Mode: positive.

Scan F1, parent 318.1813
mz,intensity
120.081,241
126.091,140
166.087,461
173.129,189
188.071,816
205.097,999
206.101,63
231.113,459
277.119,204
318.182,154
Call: Composition C17H24N3O3+; not identified further. Likely class: Carboxylic acids and derivatives. (p = 1.00). Retention time: 155 s.
Assigned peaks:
m/z 120.081 C8H10N+ loss of C9H14N2O3
m/z 126.091 C7H12NO+ loss of C10H12N2O2
m/z 166.087 C9H12NO2+ loss of C8H12N2O
m/z 173.129 C8H17N2O2+ loss of C9H7NO
m/z 188.071 C11H10NO2+ loss of C6H14N2O
m/z 205.097 C11H13N2O2+ loss of C6H11NO
m/z 231.113 C13H15N2O2+ loss of C4H9NO
m/z 318.182 C17H24N3O3+ precursor

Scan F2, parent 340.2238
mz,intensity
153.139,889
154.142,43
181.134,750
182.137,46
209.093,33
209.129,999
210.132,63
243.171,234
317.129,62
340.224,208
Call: C17H30N3O4+; most likely C17H29N3O4 as [M+H]+. No structure assigned. (p = 0.98). Retention time: 148 s.
Assigned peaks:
m/z 153.139 C9H17N2+ loss of C8H13NO4
m/z 181.134 C10H17N2O+ loss of C7H13NO3
m/z 209.129 C11H17N2O2+ loss of C6H13NO2
m/z 243.171 C12H23N2O3+ loss of C5H7NO
m/z 340.224 C17H30N3O4+ precursor

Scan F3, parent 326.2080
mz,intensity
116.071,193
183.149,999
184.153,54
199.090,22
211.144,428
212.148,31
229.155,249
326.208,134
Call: C16H28N3O4+; most likely C16H27N3O4 as [M+H]+. No structure assigned. (p = 0.98). Retention time: 145 s.
Ranked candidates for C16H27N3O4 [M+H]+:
Pro-Ile-Pro, CCC(C)C(NC(=O)C1CCCN1)C(=O)N1CCCC1C(=O)O 0.47
Pro-Leu-Pro, CC(C)CC(NC(=O)C1CCCN1)C(=O)N1CCCC1C(=O)O 0.14
not listed 0.39
Assigned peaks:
m/z 116.071 C5H10NO2+
m/z 183.149 C10H19N2O+ loss of C6H9NO3
m/z 211.144 C11H19N2O2+ loss of C5H9NO2
m/z 229.155 C11H21N2O3+ loss of C5H7NO
m/z 326.208 C16H28N3O4+ precursor

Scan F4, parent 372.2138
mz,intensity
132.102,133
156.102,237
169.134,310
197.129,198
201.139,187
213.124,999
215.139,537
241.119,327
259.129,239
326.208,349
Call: C17H30N3O6+; most likely C17H29N3O6 as [M+H]+. No structure assigned. (p = 0.94). Retention time: 177 s.
Assigned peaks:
m/z 132.102 C6H14NO2+
m/z 156.102 C8H14NO2+
m/z 169.134 C9H17N2O+
m/z 197.129 C10H17N2O2+ loss of C7H13NO4
m/z 201.139 C13H17N2+ loss of C4H13NO6
m/z 213.124 C10H17N2O3+ loss of C7H13NO3
m/z 215.139 C10H19N2O3+ loss of C7H11NO3
m/z 241.119 C11H17N2O4+ loss of C6H13NO2
m/z 259.129 C11H19N2O5+ loss of C6H11NO
m/z 326.208 C16H28N3O4+ loss of CH2O2

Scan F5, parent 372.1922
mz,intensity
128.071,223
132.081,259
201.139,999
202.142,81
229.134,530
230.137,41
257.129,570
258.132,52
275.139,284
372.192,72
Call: C20H26N3O4+; most likely C20H25N3O4 as [M+H]+. No structure assigned. Likely class: Carboxylic acids and derivatives. (p = 0.98). Retention time: 167 s.
Assigned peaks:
m/z 128.071 C6H10NO2+
m/z 132.081 C9H10N+
m/z 201.139 C13H17N2+ loss of C7H9NO4
m/z 229.134 C14H17N2O+ loss of C6H9NO3
m/z 257.129 C15H17N2O2+ loss of C5H9NO2
m/z 275.139 C15H19N2O3+ loss of C5H7NO
m/z 372.192 C20H26N3O4+ precursor

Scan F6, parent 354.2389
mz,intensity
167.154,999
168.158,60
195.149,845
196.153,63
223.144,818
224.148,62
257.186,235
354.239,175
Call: C18H32N3O4+; most likely C18H31N3O4 as [M+H]+. No structure assigned. Likely class: Carboxylic acids and derivatives. (p = 0.92). Retention time: 164 s.
Assigned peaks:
m/z 167.154 C10H19N2+ loss of C8H13NO4
m/z 195.149 C11H19N2O+ loss of C7H13NO3
m/z 223.144 C12H19N2O2+ loss of C6H13NO2
m/z 257.186 C13H25N2O3+ loss of C5H7NO
m/z 354.239 C18H32N3O4+ precursor

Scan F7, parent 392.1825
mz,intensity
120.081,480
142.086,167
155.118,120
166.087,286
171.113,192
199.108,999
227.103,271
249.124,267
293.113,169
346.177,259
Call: C19H26N3O6+; most likely C19H25N3O6 as [M+H]+. No structure assigned. (p = 1.00). Retention time: 173 s.
Assigned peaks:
m/z 120.081 C8H10N+
m/z 142.086 C7H12NO2+
m/z 155.118 C8H15N2O+
m/z 166.087 C9H12NO2+
m/z 171.113 C8H15N2O2+
m/z 199.108 C9H15N2O3+ loss of C10H11NO3
m/z 227.103 C10H15N2O4+ loss of C9H11NO2
m/z 249.124 C13H17N2O3+ loss of C6H9NO3
m/z 293.113 C14H17N2O5+ loss of C5H9NO
m/z 346.177 C18H24N3O4+ loss of CH2O2

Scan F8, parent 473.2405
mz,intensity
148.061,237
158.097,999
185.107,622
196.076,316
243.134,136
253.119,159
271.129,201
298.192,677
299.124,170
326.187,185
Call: C24H33N4O6+; most likely C24H32N4O6 as [M+H]+. No structure assigned. (p = 0.98). Retention time: 175 s.
Assigned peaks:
m/z 148.061 C5H10NO4+
m/z 158.097 C11H12N+
m/z 185.107 C12H13N2+
m/z 196.076 C13H10NO+
m/z 243.134 C11H19N2O4+
m/z 253.119 C12H17N2O4+
m/z 271.129 C12H19N2O5+
m/z 298.192 C18H24N3O+ loss of C6H9NO5
m/z 299.124 C13H19N2O6+ loss of C11H14N2
m/z 326.187 C19H24N3O2+ loss of C5H9NO4

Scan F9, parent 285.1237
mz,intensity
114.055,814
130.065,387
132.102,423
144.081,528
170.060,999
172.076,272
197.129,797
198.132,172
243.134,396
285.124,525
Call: Composition C16H17N2O3+; not identified further. (p = 0.99). Retention time: 140 s.
Assigned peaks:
m/z 114.055 C5H8NO2+ loss of C11H9NO
m/z 130.065 C9H8N+ loss of C7H9NO3
m/z 144.081 C10H10N+ loss of C6H7NO3
m/z 170.060 C11H8NO+ loss of C5H9NO2
m/z 172.076 C11H10NO+ loss of C5H7NO2
m/z 285.124 C16H17N2O3+ precursor

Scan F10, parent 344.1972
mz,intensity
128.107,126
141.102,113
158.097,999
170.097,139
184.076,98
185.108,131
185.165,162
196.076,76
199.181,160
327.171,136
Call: C19H26N3O3+; most likely C19H25N3O3 as [M+H]+. No structure assigned. (p = 0.96). Retention time: 189 s.
Assigned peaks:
m/z 128.107 C7H14NO+
m/z 141.102 C7H13N2O+
m/z 158.097 C11H12N+ loss of C8H14N2O3
m/z 170.097 C12H12N+ loss of C7H14N2O3
m/z 184.076 C12H10NO+ loss of C7H16N2O2
m/z 185.108 C12H13N2+ loss of C7H13NO3
m/z 185.165 C10H21N2O+ loss of C9H5NO2
m/z 196.076 C13H10NO+ loss of C6H16N2O2
m/z 327.171 C19H23N2O3+ loss of NH3

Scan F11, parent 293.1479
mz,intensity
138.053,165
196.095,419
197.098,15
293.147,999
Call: C13H22N2NaO4+; most likely C13H22N2O4 as [M+Na]+. No structure assigned. Likely class: Carboxylic acids and derivatives. (p = 0.99). Retention time: 169 s.
Ranked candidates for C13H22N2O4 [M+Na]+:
CCC(C)C(NC(C)=O)C(=O)N1CCCC1C(=O)O (in silico) 0.06
CC(=O)NC(CC(C)C)C(=O)N1CCCC1C(=O)O 0.04
not listed 0.90
Assigned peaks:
m/z 138.053 C5H9NNaO2+ loss of C8H13NO2
m/z 196.095 C8H15NNaO3+ loss of C5H7NO
m/z 293.147 C13H22N2NaO4+ precursor

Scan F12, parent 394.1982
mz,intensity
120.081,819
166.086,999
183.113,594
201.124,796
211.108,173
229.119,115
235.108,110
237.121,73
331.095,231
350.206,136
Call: C19H28N3O6+; most likely C19H27N3O6 as [M+H]+. No structure assigned. Likely class: Polypeptides. (p = 0.97). Retention time: 177 s.
Ranked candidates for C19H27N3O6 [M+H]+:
Glu-Val-Phe, CC(C)C(NC(=O)C(N)CCC(=O)O)C(=O)NC(Cc1ccccc1)C(=O)O 0.11
not listed 0.89
Assigned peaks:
m/z 120.081 C8H10N+
m/z 166.086 C9H12NO2+
m/z 183.113 C9H15N2O2+
m/z 201.124 C9H17N2O3+ loss of C10H11NO3
m/z 211.108 C10H15N2O3+ loss of C9H13NO3
m/z 229.119 C10H17N2O4+ loss of C9H11NO2
m/z 235.108 C12H15N2O3+ loss of C7H13NO3

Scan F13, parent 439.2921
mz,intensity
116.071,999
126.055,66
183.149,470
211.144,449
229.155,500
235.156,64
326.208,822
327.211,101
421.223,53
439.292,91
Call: C22H39N4O5+; most likely C22H38N4O5 as [M+H]+. No structure assigned. Likely class: Polypeptides. (p = 0.94). Retention time: 181 s.
Ranked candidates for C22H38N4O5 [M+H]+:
CC(C)CC(N)C(=O)N1CCCC1C(=O)N1CCCC1C(=O)NC(CC(C)C)C(=O)O 0.09
CCC(C)C(N)C(=O)N1CCCC1C(=O)N1CCCC1C(=O)NC(CC(C)C)C(=O)O (in silico) 0.07
CCC(C)C(NC(=O)C1CCCN1C(=O)C1CCCN1C(=O)C(N)CC(C)C)C(=O)O (in silico) 0.04
CCC(C)C(N)C(=O)N1CCCC1C(=O)N1CCCC1C(=O)NC(C(=O)O)C(C)CC (in silico) 0.04
not listed 0.76
Assigned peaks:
m/z 116.071 C5H10NO2+
m/z 126.055 C6H8NO2+
m/z 183.149 C10H19N2O+
m/z 211.144 C11H19N2O2+
m/z 229.155 C11H21N2O3+
m/z 235.156 C12H19N4O+
m/z 326.208 C16H28N3O4+ loss of C6H11NO
m/z 439.292 C22H39N4O5+ precursor

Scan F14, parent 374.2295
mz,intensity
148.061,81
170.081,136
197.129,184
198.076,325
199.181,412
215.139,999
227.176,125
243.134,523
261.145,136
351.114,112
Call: C17H32N3O6+; most likely C17H31N3O6 as [M+H]+. No structure assigned. (p = 0.97). Retention time: 160 s.
Assigned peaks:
m/z 148.061 C5H10NO4+
m/z 170.081 C8H12NO3+
m/z 197.129 C10H17N2O2+ loss of C7H15NO4
m/z 198.076 C9H12NO4+ loss of C8H20N2O2
m/z 199.181 C11H23N2O+ loss of C6H9NO5
m/z 215.139 C10H19N2O3+ loss of C7H13NO3
m/z 227.176 C12H23N2O2+ loss of C5H9NO4
m/z 243.134 C11H19N2O4+ loss of C6H13NO2
m/z 261.145 C11H21N2O5+ loss of C6H11NO

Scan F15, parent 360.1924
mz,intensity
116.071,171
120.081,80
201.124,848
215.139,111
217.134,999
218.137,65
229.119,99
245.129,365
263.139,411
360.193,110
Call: C19H26N3O4+; most likely C19H25N3O4 as [M+H]+. No structure assigned. Likely class: Polypeptides. (p = 0.95). Retention time: 156 s.
Ranked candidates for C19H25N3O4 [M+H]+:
Pro-Phe-Pro, O=C(NC(Cc1ccccc1)C(=O)N1CCCC1C(=O)O)C1CCCN1 0.46
Phe-Pro-Pro, NC(Cc1ccccc1)C(=O)N1CCCC1C(=O)N1CCCC1C(=O)O 0.19
not listed 0.35
Assigned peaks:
m/z 116.071 C5H10NO2+
m/z 120.081 C8H10N+
m/z 201.124 C9H17N2O3+ loss of C10H9NO
m/z 215.139 C10H19N2O3+ loss of C9H7NO
m/z 217.134 C13H17N2O+ loss of C6H9NO3
m/z 229.119 C10H17N2O4+ loss of C9H9N
m/z 245.129 C14H17N2O2+ loss of C5H9NO2
m/z 263.139 C14H19N2O3+ loss of C5H7NO
m/z 360.193 C19H26N3O4+ precursor

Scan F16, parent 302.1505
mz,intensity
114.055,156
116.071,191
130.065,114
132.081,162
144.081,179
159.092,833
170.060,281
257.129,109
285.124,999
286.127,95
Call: C16H19N3O3, seen as [M+H]+. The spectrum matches trp-pro, NC(Cc1c[nH]c2ccccc12)C(=O)N1CCCC1C(=O)O (MSI level 2). Compound class: Organic acids and derivatives / Carboxylic acids and derivatives. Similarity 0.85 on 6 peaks. Retention time: 141 s.
Assigned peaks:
m/z 132.081 C9H10N+ (*Cc1c[nH]c2ccccc12)
m/z 144.081 C10H10N+ loss of C6H10N2O3
m/z 159.092 C10H11N2+ tryptophan immonium
m/z 170.060 C11H8NO+ loss of C5H12N2O2
m/z 257.129 C15H17N2O2+ loss of CH3NO
m/z 285.124 C16H17N2O3+ loss of NH3

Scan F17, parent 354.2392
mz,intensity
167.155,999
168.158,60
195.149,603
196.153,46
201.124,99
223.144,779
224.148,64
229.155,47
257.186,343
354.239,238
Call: C18H32N3O4+; most likely C18H31N3O4 as [M+H]+. No structure assigned. Likely class: Carboxylic acids and derivatives. (p = 0.92). Retention time: 182 s.
Assigned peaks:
m/z 167.155 C10H19N2+ loss of C8H13NO4
m/z 195.149 C11H19N2O+ loss of C7H13NO3
m/z 201.124 C9H17N2O3+ loss of C9H15NO
m/z 223.144 C12H19N2O2+ loss of C6H13NO2
m/z 229.155 C11H21N2O3+ loss of C7H11NO
m/z 257.186 C13H25N2O3+ loss of C5H7NO
m/z 354.239 C18H32N3O4+ precursor

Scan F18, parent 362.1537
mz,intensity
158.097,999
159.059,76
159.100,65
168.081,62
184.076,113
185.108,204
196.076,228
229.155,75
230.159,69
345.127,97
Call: C18H24N3O3S+; most likely C18H23N3O3S as [M+H]+. No structure assigned. Likely class: Carboxylic acids and derivatives. (p = 1.00). Retention time: 182 s.
Ranked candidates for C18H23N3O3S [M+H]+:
CSCCC(NC(=O)C1Cc2c([nH]c3ccccc23)C(C)N1)C(=O)O (in silico) 0.18
not listed 0.82
Assigned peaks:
m/z 158.097 C11H12N+
m/z 159.059 C6H11N2OS+
m/z 185.108 C12H13N2+ loss of C6H11NO3S
m/z 345.127 C18H21N2O3S+ loss of NH3

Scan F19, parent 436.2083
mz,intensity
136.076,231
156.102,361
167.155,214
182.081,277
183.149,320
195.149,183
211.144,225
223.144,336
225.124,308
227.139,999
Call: C21H30N3O7+; most likely C21H29N3O7 as [M+H]+. No structure assigned. (p = 0.96). Retention time: 149 s.
Assigned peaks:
m/z 136.076 C8H10NO+
m/z 156.102 C8H14NO2+
m/z 167.155 C10H19N2+
m/z 182.081 C9H12NO3+
m/z 183.149 C10H19N2O+
m/z 195.149 C11H19N2O+
m/z 211.144 C11H19N2O2+
m/z 223.144 C12H19N2O2+
m/z 225.124 C11H17N2O3+
m/z 227.139 C11H19N2O3+

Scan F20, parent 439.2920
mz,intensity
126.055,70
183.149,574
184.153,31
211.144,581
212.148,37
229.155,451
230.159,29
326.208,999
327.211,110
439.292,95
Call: C22H39N4O5+; most likely C22H38N4O5 as [M+H]+. No structure assigned. Likely class: Polypeptides. (p = 1.00). Retention time: 175 s.
Ranked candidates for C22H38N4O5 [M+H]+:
CC(C)CC(N)C(=O)N1CCCC1C(=O)N1CCCC1C(=O)NC(CC(C)C)C(=O)O 0.09
CCC(C)C(N)C(=O)N1CCCC1C(=O)N1CCCC1C(=O)NC(CC(C)C)C(=O)O (in silico) 0.07
CCC(C)C(NC(=O)C1CCCN1C(=O)C1CCCN1C(=O)C(N)CC(C)C)C(=O)O (in silico) 0.04
CCC(C)C(N)C(=O)N1CCCC1C(=O)N1CCCC1C(=O)NC(C(=O)O)C(C)CC (in silico) 0.04
not listed 0.76
Assigned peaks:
m/z 126.055 C6H8NO2+
m/z 183.149 C10H19N2O+
m/z 211.144 C11H19N2O2+
m/z 229.155 C11H21N2O3+
m/z 326.208 C16H28N3O4+ loss of C6H11NO
m/z 439.292 C22H39N4O5+ precursor

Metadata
Organism: Chitinophaga sp. OK723
Acquired on: Q Exactive
Preparation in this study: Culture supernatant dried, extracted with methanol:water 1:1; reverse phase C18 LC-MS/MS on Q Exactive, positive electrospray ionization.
Medium: R2A
Extract: methanol-water (1:1)
Strain: Chitinophaga sp. OK723
Material: culture supernatant
Method: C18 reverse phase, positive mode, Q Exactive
Dataset: Populus trees 153 microbial isolates
